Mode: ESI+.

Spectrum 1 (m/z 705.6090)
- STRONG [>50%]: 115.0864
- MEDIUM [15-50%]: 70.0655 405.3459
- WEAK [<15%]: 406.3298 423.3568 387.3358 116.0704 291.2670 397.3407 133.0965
Ion C43H81N2O5+, likely [M+H]+ of C43H80N2O5; structure open. Class: Carboxylic acids and derivatives. Estimated probability 0.95. RT = 23.5 min.
Annotated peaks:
  70.0655: C4H8N+
  115.0864: C5H11N2O+
  116.0704: C5H10NO2+
  291.2670: C20H35O+
  387.3358: C25H43N2O+
  397.3407: C23H45N2O3+
  405.3459: C25H45N2O2+
  406.3298: C25H44NO3+
  423.3568: C25H47N2O3+
Chance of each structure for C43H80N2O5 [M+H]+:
  CCCCCCCCC=CCCCCCCCC(=O)OC(CCCCCCCC=CCCCCCCCC)CC(=O)NC(CCCN)C(=O)O (in silico) (0.19)
  CCCCCCCCC=CCCCCCCCC(=O)OC(C=CCCCCCCCC)CCCCCCCCC(=O)NC(CCCN)C(=O)O (0.06)
  something else (0.75)

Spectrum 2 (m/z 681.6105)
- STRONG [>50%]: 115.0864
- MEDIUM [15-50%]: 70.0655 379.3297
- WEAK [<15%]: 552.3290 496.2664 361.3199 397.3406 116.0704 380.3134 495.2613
Ion C41H81N2O5+, likely [M+H]+ of C41H80N2O5; structure open. Class: Carboxylic acids and derivatives. Estimated probability 1.00. RT = 23.3 min.
Annotated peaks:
  70.0655: C4H8N+
  115.0864: C5H11N2O+
  116.0704: C5H10NO2+
  361.3199: C23H41N2O+
  397.3406: C23H45N2O3+
Chance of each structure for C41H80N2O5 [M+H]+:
  CCCCCCCCCCCCCCCCCC(=O)OC(CCCCCCCCCCCCCCC)CC(=O)NC(CCCN)C(=O)O (0.43)
  CCCCCCCCCCCCCCCCCC(=O)OC(CCCCCCCCC)CCCCCCCC(=O)NC(CCCN)C(=O)O (0.06)
  something else (0.51)

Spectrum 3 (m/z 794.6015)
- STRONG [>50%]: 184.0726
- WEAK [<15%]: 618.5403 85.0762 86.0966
ether phosphatidylcholine; PC O-38:5; C46H84NO7P; [M+H]+. RT = 26.0 min.
Annotated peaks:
  86.0966: C5H12N+
  184.0726: C5H15NO4P+

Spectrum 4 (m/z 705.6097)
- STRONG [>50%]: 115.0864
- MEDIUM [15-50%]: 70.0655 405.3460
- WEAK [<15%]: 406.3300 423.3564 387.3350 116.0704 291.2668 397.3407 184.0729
Ion C43H81N2O5+, likely [M+H]+ of C43H80N2O5; structure open. Class: Carboxylic acids and derivatives. Estimated probability 0.95. RT = 22.8 min.
Annotated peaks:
  70.0655: C4H8N+
  115.0864: C5H11N2O+
  116.0704: C5H10NO2+
  291.2668: C20H35O+
  387.3350: C25H43N2O+
  397.3407: C23H45N2O3+
  405.3460: C25H45N2O2+
  406.3300: C25H44NO3+
  423.3564: C25H47N2O3+
Chance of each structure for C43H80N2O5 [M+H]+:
  CCCCCCCCC=CCCCCCCCC(=O)OC(CCCCCCCC=CCCCCCCCC)CC(=O)NC(CCCN)C(=O)O (in silico) (0.19)
  CCCCCCCCC=CCCCCCCCC(=O)OC(C=CCCCCCCCC)CCCCCCCCC(=O)NC(CCCN)C(=O)O (0.06)
  something else (0.75)

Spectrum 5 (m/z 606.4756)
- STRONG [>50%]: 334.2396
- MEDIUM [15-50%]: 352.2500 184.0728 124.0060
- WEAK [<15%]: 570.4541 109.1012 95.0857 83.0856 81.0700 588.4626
Unknown. RT = 23.5 min

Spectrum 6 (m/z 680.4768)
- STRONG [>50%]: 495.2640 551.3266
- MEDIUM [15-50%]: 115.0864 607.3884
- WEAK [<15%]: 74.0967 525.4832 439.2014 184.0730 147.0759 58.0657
Ion formula C42H67NO4P+; adduct and structure open. Another ion of the same compound would help confirm this. Estimated probability 0.91. RT = 23.2 min.
Annotated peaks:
  184.0730: C5H15NO4P+
  439.2014: C26H32O4P+
  495.2640: C30H40O4P+
  551.3266: C34H48O4P+
  607.3884: C38H56O4P+

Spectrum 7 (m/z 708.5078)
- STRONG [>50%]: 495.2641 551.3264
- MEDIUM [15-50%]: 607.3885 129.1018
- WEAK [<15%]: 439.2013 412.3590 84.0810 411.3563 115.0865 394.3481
No confident match or formula. RT = 25.2 min

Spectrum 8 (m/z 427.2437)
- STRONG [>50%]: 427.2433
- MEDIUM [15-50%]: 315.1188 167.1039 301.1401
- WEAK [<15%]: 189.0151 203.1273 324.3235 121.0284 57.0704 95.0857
Ion C24H36NaO5+, likely [M+Na]+ of C24H36O5; structure open. Class: Benzene and substituted derivatives. Estimated probability 0.95. RT = 23.7 min.
Annotated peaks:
  57.0704: C4H9+
  95.0857: C7H11+
  121.0284: C7H5O2+
  167.1039: C8H16NaO2+
  189.0151: C8H6NaO4+
  203.1273: C10H19O4+
  301.1401: C16H22NaO4+
  315.1188: C16H20NaO5+
  427.2433: C24H36NaO5+ precursor
Chance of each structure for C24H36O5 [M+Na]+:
  CCCCC(CC)COC(=O)c1ccccc1C(=O)OCC(CC)CCC(C)=O (in silico) (0.08)
  2-O-octanoyl 1-O-octyl benzene-1,2-dicarboxylate, CCCCCCCCOC(=O)c1ccccc1C(=O)OC(=O)CCCCCCC (0.05)
  something else (0.87)

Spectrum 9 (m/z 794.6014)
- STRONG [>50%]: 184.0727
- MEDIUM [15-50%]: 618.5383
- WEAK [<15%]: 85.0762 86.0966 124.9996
[M+H]+ of PC O-38:5, C46H84NO7P (rule-based lipid annotation). RT = 26.4 min.
Annotated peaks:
  86.0966: C5H12N+
  184.0727: C5H15NO4P+

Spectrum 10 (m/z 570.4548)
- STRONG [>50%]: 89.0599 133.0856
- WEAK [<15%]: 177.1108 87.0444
Ion C29H64NO9+, likely [M+NH4]+ of C29H60O9; structure open. Estimated probability 0.94. RT = 23.1 min.
Annotated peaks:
  89.0599: C4H9O2+
  133.0856: C6H13O3+
Chance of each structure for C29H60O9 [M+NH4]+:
  CCCCCCCCCCCC(C)OCCOCCOCCOCCOCCOCCOCCOCCO (0.26)
  CCCCCCCCCCCCCOCCOCCOCCOCCOCCOCCOCCOCCO (0.14)
  CCCCCCCCCCC(CC)OCCOCCOCCOCCOCCOCCOCCOCCO (in silico) (0.04)
  CCCCCCC(CCCCCC)OCCOCCOCCOCCOCCOCCOCCOCCO (in silico) (0.03)
  something else (0.53)

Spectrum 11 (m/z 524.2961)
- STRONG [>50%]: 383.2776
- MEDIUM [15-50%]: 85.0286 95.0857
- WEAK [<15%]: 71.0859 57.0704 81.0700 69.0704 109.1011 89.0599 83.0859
Ion formula C24H47NO9P+; adduct and structure open. Class: Glycerophospholipids. Estimated probability 0.98. RT = 23.3 min.
Annotated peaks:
  57.0704: C4H9+
  69.0704: C5H9+
  71.0859: C5H11+
  81.0700: C6H9+
  83.0859: C6H11+
  85.0286: C4H5O2+
  89.0599: C4H9O2+
  95.0857: C7H11+
  109.1011: C8H13+
  383.2776: C22H39O5+

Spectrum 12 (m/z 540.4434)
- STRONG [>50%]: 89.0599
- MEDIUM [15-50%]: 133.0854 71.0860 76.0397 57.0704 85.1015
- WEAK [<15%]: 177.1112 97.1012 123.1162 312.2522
Ion formula C28H62NO8+; adduct and structure open. Class: Organooxygen compounds. Estimated probability 0.99. RT = 25.5 min.
Annotated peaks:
  57.0704: C4H9+
  71.0860: C5H11+
  85.1015: C6H13+
  97.1012: C7H13+
  123.1162: C9H15+

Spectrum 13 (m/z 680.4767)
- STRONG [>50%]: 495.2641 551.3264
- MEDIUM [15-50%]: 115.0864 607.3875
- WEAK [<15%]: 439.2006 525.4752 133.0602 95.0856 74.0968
Ion formula C42H67NO4P+; adduct and structure open. Another ion of the same compound would help confirm this. Estimated probability 0.92. RT = 25.4 min.
Annotated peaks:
  495.2641: C30H40O4P+
  551.3264: C34H48O4P+

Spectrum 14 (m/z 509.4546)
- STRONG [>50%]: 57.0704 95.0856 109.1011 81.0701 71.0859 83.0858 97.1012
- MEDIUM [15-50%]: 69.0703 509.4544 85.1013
Ion formula probably C32H61O4+. RT = 25.2 min.
Annotated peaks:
  57.0704: C4H9+
  69.0703: C5H9+
  71.0859: C5H11+
  81.0701: C6H9+
  83.0858: C6H11+
  85.1013: C6H13+
  95.0856: C7H11+
  97.1012: C7H13+
  109.1011: C8H13+
  509.4544: C32H61O4+ precursor

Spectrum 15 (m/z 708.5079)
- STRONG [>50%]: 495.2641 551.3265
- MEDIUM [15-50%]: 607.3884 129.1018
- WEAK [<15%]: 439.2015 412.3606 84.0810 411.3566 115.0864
Unassigned. RT = 25.9 min

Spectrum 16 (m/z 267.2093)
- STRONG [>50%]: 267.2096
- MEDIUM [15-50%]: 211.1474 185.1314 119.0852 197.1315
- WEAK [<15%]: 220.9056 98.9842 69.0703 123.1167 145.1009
Ion formula C20H27+; adduct and structure open. Estimated probability 1.00. RT = 25.9 min.
Annotated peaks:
  69.0703: C5H9+
  119.0852: C9H11+
  123.1167: C9H15+
  145.1009: C11H13+
  185.1314: C14H17+
  197.1315: C15H17+
  211.1474: C16H19+
  267.2096: C20H27+ precursor

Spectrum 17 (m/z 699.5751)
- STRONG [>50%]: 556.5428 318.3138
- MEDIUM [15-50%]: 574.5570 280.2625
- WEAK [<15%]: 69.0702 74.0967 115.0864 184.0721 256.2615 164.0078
Not annotated. RT = 23.1 min

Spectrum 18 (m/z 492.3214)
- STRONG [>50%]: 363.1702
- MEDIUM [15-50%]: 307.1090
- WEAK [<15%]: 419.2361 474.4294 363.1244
Ion formula C28H47NO4P+; adduct and structure open. Another ion of the same compound would help confirm this. Estimated probability 0.92. RT = 22.7 min.
Annotated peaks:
  307.1090: C16H20O4P+
  363.1702: C20H28O4P+
  419.2361: C24H36O4P+

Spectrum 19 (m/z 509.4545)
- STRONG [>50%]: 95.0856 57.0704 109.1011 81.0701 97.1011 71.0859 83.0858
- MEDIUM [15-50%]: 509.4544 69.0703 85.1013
Ion formula probably C32H61O4+. RT = 25.8 min.
Annotated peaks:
  57.0704: C4H9+
  69.0703: C5H9+
  71.0859: C5H11+
  81.0701: C6H9+
  83.0858: C6H11+
  85.1013: C6H13+
  95.0856: C7H11+
  97.1011: C7H13+
  109.1011: C8H13+
  509.4544: C32H61O4+ precursor

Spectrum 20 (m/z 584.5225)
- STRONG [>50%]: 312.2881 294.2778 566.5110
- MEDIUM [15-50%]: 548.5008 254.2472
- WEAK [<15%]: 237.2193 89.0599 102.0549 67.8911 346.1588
Ion C35H70NO5+, likely [M+H]+ of C35H69NO5; structure open. Class: Sphingolipids. Estimated probability 0.95. RT = 25.2 min.
Annotated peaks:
  102.0549: C4H8NO2+
  254.2472: C16H32NO+
  294.2778: C19H36NO+
  312.2881: C19H38NO2+

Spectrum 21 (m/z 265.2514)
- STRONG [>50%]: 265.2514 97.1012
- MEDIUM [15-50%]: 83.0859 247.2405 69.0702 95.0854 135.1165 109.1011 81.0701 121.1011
Ion formula C18H33O+; adduct and structure open. Class: Fatty Acyls. Estimated probability 1.00. RT = 24.9 min.
Annotated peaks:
  69.0702: C5H9+
  81.0701: C6H9+
  83.0859: C6H11+
  95.0854: C7H11+
  97.1012: C7H13+
  109.1011: C8H13+
  121.1011: C9H13+
  135.1165: C10H15+
  265.2514: C18H33O+ precursor

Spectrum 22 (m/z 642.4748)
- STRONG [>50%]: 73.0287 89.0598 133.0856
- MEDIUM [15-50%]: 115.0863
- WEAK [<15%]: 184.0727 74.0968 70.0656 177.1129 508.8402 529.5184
Ion C32H68NO11+, likely [M+NH4]+ of C32H64O11; structure open. Estimated probability 0.93. RT = 24.4 min.
Annotated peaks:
  73.0287: C3H5O2+
  89.0598: C4H9O2+
  133.0856: C6H13O3+
  177.1129: C8H17O4+
Chance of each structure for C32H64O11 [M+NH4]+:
  CCCCCCCCCCCCCOCCOCCOCCOCCOCCOCCOCCOCCOCCOC=O (in silico) (0.05)
  CCCCCCCCCCCCCC(=O)OCCOCCOCCOCCOCCOCCOCCOCCOCCO (0.04)
  CCCCCCCCCCCCOCCOCCOCCOCCOCCOCCOCCOCCOCCOC(C)=O (0.04)
  something else (0.87)

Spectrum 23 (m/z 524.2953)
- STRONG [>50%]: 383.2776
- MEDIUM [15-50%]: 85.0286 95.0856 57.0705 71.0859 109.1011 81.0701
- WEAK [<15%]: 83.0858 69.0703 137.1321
Ion formula C24H47NO9P+; adduct and structure open. Estimated probability 0.98. RT = 22.8 min.
Annotated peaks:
  57.0705: C4H9+
  69.0703: C5H9+
  71.0859: C5H11+
  81.0701: C6H9+
  83.0858: C6H11+
  85.0286: C4H5O2+
  95.0856: C7H11+
  109.1011: C8H13+
  137.1321: C10H17+
  383.2776: C22H39O5+

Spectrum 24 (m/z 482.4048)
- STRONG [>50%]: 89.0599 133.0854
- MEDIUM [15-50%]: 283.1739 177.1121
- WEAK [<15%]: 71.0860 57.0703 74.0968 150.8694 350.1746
Ion C25H56NO7+, likely [M+NH4]+ of C25H52O7; structure open. Class: Organooxygen compounds. Estimated probability 0.92. RT = 23.5 min.
Annotated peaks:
  57.0703: C4H9+
  71.0860: C5H11+
  283.1739: C12H27O7+
Chance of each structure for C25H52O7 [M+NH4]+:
  CCCCCCCCCCCCCOCCOCCOCCOCCOCCOCCO (0.28)
  CCCCCCCCCCCC(C)OCCOCCOCCOCCOCCOCCO (in silico) (0.06)
  something else (0.66)

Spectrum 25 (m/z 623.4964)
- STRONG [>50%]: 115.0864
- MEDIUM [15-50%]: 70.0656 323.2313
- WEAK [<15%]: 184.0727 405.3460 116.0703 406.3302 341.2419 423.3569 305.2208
Ion C36H67N2O6+, likely [M+H]+ of C36H66N2O6; structure open. Estimated probability 0.97. RT = 22.9 min.
Annotated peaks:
  70.0656: C4H8N+
  115.0864: C5H11N2O+
  116.0703: C5H10NO2+
  184.0727: C9H12O4+•
  305.2208: C18H29N2O2+
  323.2313: C18H31N2O3+
  341.2419: C18H33N2O4+
  405.3460: C25H45N2O2+
  406.3302: C25H44NO3+
  423.3569: C25H47N2O3+

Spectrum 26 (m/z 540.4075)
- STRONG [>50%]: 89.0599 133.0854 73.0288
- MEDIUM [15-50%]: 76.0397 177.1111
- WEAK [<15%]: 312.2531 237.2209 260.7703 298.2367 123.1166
Ion formula C27H58NO9+; adduct and structure open. Estimated probability 0.98. RT = 23.5 min.
Annotated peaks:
  73.0288: C3H5O2+
  89.0599: C4H9O2+
  123.1166: C9H15+
  133.0854: C6H13O3+
  177.1111: C8H17O4+
  237.2209: C16H29O+

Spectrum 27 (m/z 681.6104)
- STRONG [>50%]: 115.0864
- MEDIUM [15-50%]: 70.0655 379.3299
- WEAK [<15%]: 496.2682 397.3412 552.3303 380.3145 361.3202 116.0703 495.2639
Ion C41H81N2O5+, likely [M+H]+ of C41H80N2O5; structure open. Class: Carboxylic acids and derivatives. Estimated probability 1.00. RT = 23.8 min.
Annotated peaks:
  70.0655: C4H8N+
  115.0864: C5H11N2O+
  116.0703: C5H10NO2+
  361.3202: C23H41N2O+
  380.3145: C23H42NO3+
  397.3412: C23H45N2O3+
Chance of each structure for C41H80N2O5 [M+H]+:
  CCCCCCCCCCCCCCCCCC(=O)OC(CCCCCCCCCCCCCCC)CC(=O)NC(CCCN)C(=O)O (0.43)
  CCCCCCCCCCCCCCCCCC(=O)OC(CCCCCCCCC)CCCCCCCC(=O)NC(CCCN)C(=O)O (0.06)
  something else (0.51)

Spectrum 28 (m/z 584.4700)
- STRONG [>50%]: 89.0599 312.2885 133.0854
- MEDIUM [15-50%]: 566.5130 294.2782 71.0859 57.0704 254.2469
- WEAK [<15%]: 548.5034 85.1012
Ion formula C30H66NO9+; adduct and structure open. Estimated probability 0.97. RT = 25.3 min.
Annotated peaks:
  57.0704: C4H9+
  71.0859: C5H11+
  85.1012: C6H13+
  89.0599: C4H9O2+
  133.0854: C6H13O3+
  254.2469: C16H32NO+
  294.2782: C19H36NO+
  312.2885: C19H38NO2+

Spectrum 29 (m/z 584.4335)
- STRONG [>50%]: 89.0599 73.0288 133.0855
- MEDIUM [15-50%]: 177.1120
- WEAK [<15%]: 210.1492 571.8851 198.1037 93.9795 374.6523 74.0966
Ion formula C29H62NO10+; adduct and structure open. Estimated probability 0.94. RT = 23.4 min.
Annotated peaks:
  73.0288: C3H5O2+
  89.0599: C4H9O2+
  133.0855: C6H13O3+
  177.1120: C8H17O4+
  210.1492: C12H20NO2+

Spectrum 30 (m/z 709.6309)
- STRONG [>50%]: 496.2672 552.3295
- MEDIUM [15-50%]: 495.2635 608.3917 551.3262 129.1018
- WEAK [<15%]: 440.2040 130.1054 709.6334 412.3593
Not annotated. RT = 23.3 min

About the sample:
Source: Polaribacter dokdonensis
Instrument: Q Exactive Plus
Study design: Metabolite extracts of marine bacterial isolates from the Wadden Sea were submitted as reference data for microbeMASST. Each run is a different bacterial isolate, with no treatment comparison.
Preparation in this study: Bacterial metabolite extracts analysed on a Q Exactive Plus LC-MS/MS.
Setting: Wadden Sea isolate
Material: bacterial metabolite extract
Project: microbeMASST submission MPI Bremen
